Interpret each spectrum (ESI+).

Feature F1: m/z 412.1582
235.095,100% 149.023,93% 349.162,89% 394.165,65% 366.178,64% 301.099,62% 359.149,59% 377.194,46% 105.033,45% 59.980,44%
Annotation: No confident match or formula. It comes off at 11.4 min.

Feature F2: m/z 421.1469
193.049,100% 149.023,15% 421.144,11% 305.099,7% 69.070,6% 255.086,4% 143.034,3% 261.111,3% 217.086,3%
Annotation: Best ion formula, uncertain: C21H25O9+. Confidence 0.67. It comes off at 11.4 min.
Peak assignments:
- 421.144 = precursor
- 255.086 = C12H15O6+
- 193.049 = C10H9O4+
- 149.023 = C8H5O3+
- 69.070 = C5H9+

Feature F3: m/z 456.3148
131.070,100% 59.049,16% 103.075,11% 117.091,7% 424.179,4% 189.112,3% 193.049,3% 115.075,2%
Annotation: C21H46NO9+; most likely C21H42O9 as [M+NH4]+. No structure assigned. Class: Organooxygen compounds. Confidence 0.99. It comes off at 11.4 min.
Chance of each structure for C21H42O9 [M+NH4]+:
- 15% CC(O)COC(C)COC(C)COC(C)COC(C)COC(C)COC(C)C(=O)O (in silico)
- 5% CC(O)COC(C)COC(C)COC(C)COC(C)COC(C)COCCC(=O)O
- 80% other
Peak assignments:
- 131.070 = C6H11O3+
- 117.091 = C6H13O2+
- 103.075 = C5H11O2+
- 59.049 = C3H7O+

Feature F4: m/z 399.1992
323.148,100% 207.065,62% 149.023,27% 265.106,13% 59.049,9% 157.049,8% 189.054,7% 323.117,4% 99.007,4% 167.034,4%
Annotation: C20H31O8+; most likely C20H30O8 as [M+H]+. No structure assigned. Class: Benzene and substituted derivatives. Confidence 0.94. It comes off at 11.4 min.
Chance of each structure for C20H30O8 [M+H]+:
- 31% bis[2-(2-hydroxypropoxy)propyl] benzene-1,4-dicarboxylate, CC(O)COC(C)COC(=O)c1ccc(C(=O)OCC(C)OCC(C)O)cc1
- 12% CC(O)COCC(C)OC(=O)c1ccc(C(=O)OC(C)COCC(C)O)cc1
- 4% bis[3-(3-hydroxypropoxy)propyl] benzene-1,4-dicarboxylate, O=C(OCCCOCCCO)c1ccc(C(=O)OCCCOCCCO)cc1
- 53% other
Peak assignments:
- 323.148 = C17H23O6+
- 265.106 = C14H17O5+
- 207.065 = C11H11O4+
- 189.054 = C11H9O3+
- 157.049 = C7H9O4+
- 149.023 = C8H5O3+
- 59.049 = C3H7O+

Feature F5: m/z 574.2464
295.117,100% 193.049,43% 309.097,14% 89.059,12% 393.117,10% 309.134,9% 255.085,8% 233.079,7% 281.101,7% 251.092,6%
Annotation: C26H40NO13+; most likely C26H36O13 as [M+NH4]+. No structure assigned. Confidence 0.91. It comes off at 11.5 min.
Peak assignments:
- 295.117 = C15H19O6+
- 281.101 = C14H17O6+
- 255.085 = C12H15O6+
- 233.079 = C13H13O4+
- 193.049 = C10H9O4+
- 89.059 = C4H9O2+

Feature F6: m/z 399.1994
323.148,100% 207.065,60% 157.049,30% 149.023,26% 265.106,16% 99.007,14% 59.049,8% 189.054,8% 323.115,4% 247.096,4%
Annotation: C20H31O8+; most likely C20H30O8 as [M+H]+. No structure assigned. Class: Benzene and substituted derivatives. Confidence 0.94. It comes off at 11.4 min.
Chance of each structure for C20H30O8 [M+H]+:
- 31% bis[2-(2-hydroxypropoxy)propyl] benzene-1,4-dicarboxylate, CC(O)COC(C)COC(=O)c1ccc(C(=O)OCC(C)OCC(C)O)cc1
- 12% CC(O)COCC(C)OC(=O)c1ccc(C(=O)OC(C)COCC(C)O)cc1
- 4% bis[3-(3-hydroxypropoxy)propyl] benzene-1,4-dicarboxylate, O=C(OCCCOCCCO)c1ccc(C(=O)OCCCOCCCO)cc1
- 53% other
Peak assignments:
- 323.148 = C17H23O6+
- 265.106 = C14H17O5+
- 207.065 = C11H11O4+
- 189.054 = C11H9O3+
- 157.049 = C7H9O4+
- 149.023 = C8H5O3+
- 99.007 = C4H3O3+
- 59.049 = C3H7O+

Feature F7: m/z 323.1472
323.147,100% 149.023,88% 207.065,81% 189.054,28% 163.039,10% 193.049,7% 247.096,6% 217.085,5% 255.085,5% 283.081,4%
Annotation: Composition C17H23O6+; not identified further. Class: Benzene and substituted derivatives. Confidence 0.93. It comes off at 11.4 min.
Peak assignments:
- 323.147 = precursor
- 255.085 = C12H15O6+
- 247.096 = C14H15O4+
- 217.085 = C13H13O3+
- 207.065 = C11H11O4+
- 193.049 = C10H9O4+
- 189.054 = C11H9O3+
- 163.039 = C9H7O3+
- 149.023 = C8H5O3+

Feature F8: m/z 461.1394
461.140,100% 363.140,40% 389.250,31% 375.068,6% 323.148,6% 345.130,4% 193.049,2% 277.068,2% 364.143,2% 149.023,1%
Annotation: C21H26NaO10+; most likely C21H26O10 as [M+Na]+. No structure assigned. Confidence 0.94. It comes off at 11.4 min.
Peak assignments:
- 461.140 = precursor
- 375.068 = C16H16NaO9+
- 363.140 = C17H24NaO7+
- 345.130 = C17H22NaO6+
- 323.148 = C17H23O6+
- 277.068 = C12H14NaO6+
- 193.049 = C10H9O4+

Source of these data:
Source given for the study: environmental samples
Acquired on: LTQ Orbitrap Elite
This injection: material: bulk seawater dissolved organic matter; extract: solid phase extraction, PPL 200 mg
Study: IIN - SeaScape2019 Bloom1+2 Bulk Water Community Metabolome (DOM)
